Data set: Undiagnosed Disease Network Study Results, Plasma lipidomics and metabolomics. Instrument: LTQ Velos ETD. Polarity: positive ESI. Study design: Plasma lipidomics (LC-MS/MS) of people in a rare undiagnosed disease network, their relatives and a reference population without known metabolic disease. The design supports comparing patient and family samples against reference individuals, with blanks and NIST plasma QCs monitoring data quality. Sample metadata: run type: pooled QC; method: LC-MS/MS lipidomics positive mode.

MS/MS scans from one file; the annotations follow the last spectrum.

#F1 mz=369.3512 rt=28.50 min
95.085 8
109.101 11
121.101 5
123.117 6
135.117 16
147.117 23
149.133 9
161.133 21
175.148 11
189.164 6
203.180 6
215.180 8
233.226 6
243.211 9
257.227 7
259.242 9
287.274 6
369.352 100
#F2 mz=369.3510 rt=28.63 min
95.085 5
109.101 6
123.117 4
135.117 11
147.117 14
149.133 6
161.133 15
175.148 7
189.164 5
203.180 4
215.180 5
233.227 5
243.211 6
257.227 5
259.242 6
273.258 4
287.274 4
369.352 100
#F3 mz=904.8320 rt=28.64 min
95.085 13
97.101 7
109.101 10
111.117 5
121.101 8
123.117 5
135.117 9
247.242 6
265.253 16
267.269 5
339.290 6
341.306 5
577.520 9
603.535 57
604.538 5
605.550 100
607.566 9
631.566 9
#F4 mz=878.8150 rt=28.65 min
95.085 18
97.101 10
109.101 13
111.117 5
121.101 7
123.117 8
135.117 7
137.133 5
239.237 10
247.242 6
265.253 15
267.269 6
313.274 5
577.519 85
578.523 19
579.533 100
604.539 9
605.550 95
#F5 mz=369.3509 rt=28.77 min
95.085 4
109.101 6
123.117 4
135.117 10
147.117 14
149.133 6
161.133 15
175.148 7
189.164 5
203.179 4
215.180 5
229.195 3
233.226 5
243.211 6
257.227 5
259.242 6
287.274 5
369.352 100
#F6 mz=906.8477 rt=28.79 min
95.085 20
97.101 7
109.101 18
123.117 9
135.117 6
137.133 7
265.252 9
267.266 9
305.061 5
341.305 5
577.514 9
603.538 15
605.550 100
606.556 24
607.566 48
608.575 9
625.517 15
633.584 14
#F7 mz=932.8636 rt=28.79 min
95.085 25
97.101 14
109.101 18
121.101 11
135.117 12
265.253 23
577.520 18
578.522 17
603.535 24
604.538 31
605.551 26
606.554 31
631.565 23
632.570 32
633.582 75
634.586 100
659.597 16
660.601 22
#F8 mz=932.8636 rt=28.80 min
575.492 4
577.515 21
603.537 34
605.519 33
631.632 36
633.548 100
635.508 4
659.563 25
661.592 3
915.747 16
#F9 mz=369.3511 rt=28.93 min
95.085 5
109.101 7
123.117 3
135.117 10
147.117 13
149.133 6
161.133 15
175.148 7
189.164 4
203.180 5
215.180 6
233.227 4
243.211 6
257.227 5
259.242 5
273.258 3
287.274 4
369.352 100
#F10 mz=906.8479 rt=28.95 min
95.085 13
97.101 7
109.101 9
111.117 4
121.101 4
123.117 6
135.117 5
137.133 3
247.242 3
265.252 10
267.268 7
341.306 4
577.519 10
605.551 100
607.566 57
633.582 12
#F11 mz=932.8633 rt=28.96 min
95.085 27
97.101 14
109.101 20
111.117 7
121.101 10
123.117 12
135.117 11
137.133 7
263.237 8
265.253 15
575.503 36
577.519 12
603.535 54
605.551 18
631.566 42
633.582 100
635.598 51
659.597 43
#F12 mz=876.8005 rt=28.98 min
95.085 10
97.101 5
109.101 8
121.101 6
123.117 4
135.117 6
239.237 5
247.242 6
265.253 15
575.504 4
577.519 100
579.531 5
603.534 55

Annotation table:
F1 (369.3512): Composition C27H45+; not identified further. Likely class: Steroids and steroid derivatives. Confidence 1.00.
Fragment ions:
m/z 95.085 C7H11+
m/z 109.101 C8H13+
m/z 121.101 C9H13+
m/z 123.117 C9H15+
m/z 135.117 C10H15+
m/z 147.117 C11H15+
m/z 149.133 C11H17+
m/z 161.133 C12H17+
m/z 175.148 C13H19+
m/z 189.164 C14H21+
m/z 203.180 C15H23+
m/z 215.180 C16H23+
m/z 233.226 C17H29+
m/z 243.211 C18H27+
m/z 257.227 C19H29+
m/z 259.242 C19H31+
m/z 287.274 C21H35+ (loss of C6H10)
m/z 369.352 C27H45+ precursor
F2 (369.3510): Composition C27H45+; not identified further. Likely class: Steroids and steroid derivatives.
Fragment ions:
m/z 95.085 C7H11+
m/z 109.101 C8H13+
m/z 123.117 C9H15+
m/z 135.117 C10H15+
m/z 147.117 C11H15+
m/z 149.133 C11H17+
m/z 161.133 C12H17+
m/z 175.148 C13H19+
m/z 189.164 C14H21+
m/z 203.180 C15H23+
m/z 215.180 C16H23+
m/z 233.227 C17H29+
m/z 243.211 C18H27+
m/z 257.227 C19H29+
m/z 259.242 C19H31+
m/z 273.258 C20H33+ (loss of C7H12)
m/z 287.274 C21H35+ (loss of C6H10)
m/z 369.352 C27H45+ precursor
F3 (904.8320): [M+NH4]+ of TG 54:2, C57H106O6 (rule-based lipid annotation). Sum composition; the individual chains are not resolved.
Fragment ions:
m/z 95.085 C7H11+
m/z 97.101 C7H13+
m/z 109.101 C8H13+
m/z 111.117 C8H15+
m/z 121.101 C9H13+
m/z 123.117 C9H15+
m/z 135.117 C10H15+
m/z 247.242 C18H31+
m/z 265.253 C18H33O+
m/z 267.269 C18H35O+
m/z 339.290 C21H39O3+
m/z 341.306 C21H41O3+
m/z 577.520 C37H69O4+
m/z 603.535 C39H71O4+
m/z 605.550 C39H73O4+
m/z 607.566 C39H75O4+
m/z 631.566 C41H75O4+
F4 (878.8150): Lipid: TG 52:1 (C55H104O6, [M+NH4]+).
Fragment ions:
m/z 95.085 C7H11+
m/z 97.101 C7H13+
m/z 109.101 C8H13+
m/z 111.117 C8H15+
m/z 121.101 C9H13+
m/z 123.117 C9H15+
m/z 135.117 C10H15+
m/z 137.133 C10H17+
m/z 239.237 C16H31O+
m/z 247.242 C18H31+
m/z 265.253 C18H33O+
m/z 267.269 C18H35O+
m/z 313.274 C19H37O3+
m/z 577.519 C37H69O4+
m/z 579.533 C37H71O4+
m/z 605.550 C39H73O4+
F5 (369.3509): Composition C27H45+; not identified further. Likely class: Steroids and steroid derivatives.
Fragment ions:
m/z 95.085 C7H11+
m/z 109.101 C8H13+
m/z 123.117 C9H15+
m/z 135.117 C10H15+
m/z 147.117 C11H15+
m/z 149.133 C11H17+
m/z 161.133 C12H17+
m/z 175.148 C13H19+
m/z 189.164 C14H21+
m/z 203.179 C15H23+
m/z 215.180 C16H23+
m/z 229.195 C17H25+
m/z 233.226 C17H29+
m/z 243.211 C18H27+
m/z 257.227 C19H29+
m/z 259.242 C19H31+
m/z 287.274 C21H35+ (loss of C6H10)
m/z 369.352 C27H45+ precursor
F6 (906.8477): Level 3: TG 54:1 | C57H108O6 | [M+NH4]+. Only the total of carbons and double bonds is known.
Fragment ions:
m/z 95.085 C7H11+
m/z 97.101 C7H13+
m/z 109.101 C8H13+
m/z 123.117 C9H15+
m/z 135.117 C10H15+
m/z 137.133 C10H17+
m/z 265.252 C18H33O+
m/z 341.305 C21H41O3+
m/z 605.550 C39H73O4+
m/z 607.566 C39H75O4+
m/z 633.584 C41H77O4+
F7 (932.8636): [M+NH4]+ of TG 56:2, C59H110O6 (rule-based lipid annotation). Sum composition; the individual chains are not resolved.
Fragment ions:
m/z 95.085 C7H11+
m/z 97.101 C7H13+
m/z 109.101 C8H13+
m/z 121.101 C9H13+
m/z 135.117 C10H15+
m/z 265.253 C18H33O+
m/z 577.520 C37H69O4+
m/z 603.535 C39H71O4+
m/z 605.551 C39H73O4+
m/z 631.565 C41H75O4+
m/z 633.582 C41H77O4+
m/z 659.597 C43H79O4+
F8 (932.8636): Likely formula C59H110O6 ([M+NH4]+, ion C59H114NO6+). Likely class: Glycerolipids.
Fragment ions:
m/z 603.537 C39H71O4+
m/z 633.548 C40H73O5+
F9 (369.3511): Composition C27H45+; not identified further. Likely class: Steroids and steroid derivatives. Confidence 1.00.
Fragment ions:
m/z 95.085 C7H11+
m/z 109.101 C8H13+
m/z 123.117 C9H15+
m/z 135.117 C10H15+
m/z 147.117 C11H15+
m/z 149.133 C11H17+
m/z 161.133 C12H17+
m/z 175.148 C13H19+
m/z 189.164 C14H21+
m/z 203.180 C15H23+
m/z 215.180 C16H23+
m/z 233.227 C17H29+
m/z 243.211 C18H27+
m/z 257.227 C19H29+
m/z 259.242 C19H31+
m/z 273.258 C20H33+ (loss of C7H12)
m/z 287.274 C21H35+ (loss of C6H10)
m/z 369.352 C27H45+ precursor
F10 (906.8479): triacylglycerol; TG 54:1; C57H108O6; [M+NH4]+.
Fragment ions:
m/z 95.085 C7H11+
m/z 97.101 C7H13+
m/z 109.101 C8H13+
m/z 111.117 C8H15+
m/z 121.101 C9H13+
m/z 123.117 C9H15+
m/z 135.117 C10H15+
m/z 265.252 C18H33O+
m/z 267.268 C18H35O+
m/z 577.519 C37H69O4+
m/z 605.551 C39H73O4+
m/z 607.566 C39H75O4+
m/z 633.582 C41H77O4+
F11 (932.8633): Lipid: TG 56:2 (C59H110O6, [M+NH4]+). Sum composition; the individual chains are not resolved.
Fragment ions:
m/z 95.085 C7H11+
m/z 97.101 C7H13+
m/z 109.101 C8H13+
m/z 111.117 C8H15+
m/z 121.101 C9H13+
m/z 123.117 C9H15+
m/z 135.117 C10H15+
m/z 137.133 C10H17+
m/z 263.237 C18H31O+
m/z 265.253 C18H33O+
m/z 575.503 C37H67O4+
m/z 577.519 C37H69O4+
m/z 603.535 C39H71O4+
m/z 605.551 C39H73O4+
m/z 631.566 C41H75O4+
m/z 633.582 C41H77O4+
m/z 635.598 C41H79O4+
m/z 659.597 C43H79O4+
F12 (876.8005): Lipid: TG 52:2 (C55H102O6, [M+NH4]+). Sum composition; the individual chains are not resolved.
Fragment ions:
m/z 95.085 C7H11+
m/z 97.101 C7H13+
m/z 109.101 C8H13+
m/z 121.101 C9H13+
m/z 135.117 C10H15+
m/z 239.237 C16H31O+
m/z 247.242 C18H31+
m/z 265.253 C18H33O+
m/z 575.504 C37H67O4+
m/z 577.519 C37H69O4+
m/z 603.534 C39H71O4+
